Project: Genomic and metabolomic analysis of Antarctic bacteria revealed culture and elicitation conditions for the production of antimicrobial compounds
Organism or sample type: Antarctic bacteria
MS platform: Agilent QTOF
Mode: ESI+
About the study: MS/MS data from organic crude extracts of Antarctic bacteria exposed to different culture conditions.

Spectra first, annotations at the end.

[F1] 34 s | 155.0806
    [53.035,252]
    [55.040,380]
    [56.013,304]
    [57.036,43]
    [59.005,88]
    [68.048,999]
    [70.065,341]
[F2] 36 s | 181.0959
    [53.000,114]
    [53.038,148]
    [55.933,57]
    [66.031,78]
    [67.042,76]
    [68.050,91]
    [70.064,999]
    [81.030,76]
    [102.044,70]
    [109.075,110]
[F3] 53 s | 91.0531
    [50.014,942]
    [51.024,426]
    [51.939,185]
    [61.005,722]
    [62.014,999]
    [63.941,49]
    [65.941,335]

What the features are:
F1 (155.0806): C7H11N2O2+; most likely C7H10N2O2 as [M+H]+. No structure assigned. Estimated probability 0.98.
Peaks: 70.065 = C4H8N+ loss of C3H3NO2; 68.048 = C4H6N+ loss of C3H5NO2; 56.013 = C2H2NO+ loss of C5H9NO
Possible structures for C7H10N2O2 [M+H]+ (probability): Cyclo-prolylglycine, O=C1NCC(=O)N2CCCC12: 33%; cyanomethyl pyrrolidine-2-carboxylate, N#CCOC(=O)C1CCCN1: 4%; not listed: 63%
F2 (181.0959): Composition C9H13N2O2+; not identified further. Estimated probability 1.00.
Peaks: 109.075 = C6H9N2+ loss of C3H4O2; 70.064 = C4H8N+; 68.050 = C4H6N+; 53.038 = C4H5+
F3 (91.0531): Composition C7H7+; not identified further.
Peaks: 51.024 = C4H3+ loss of C3H4
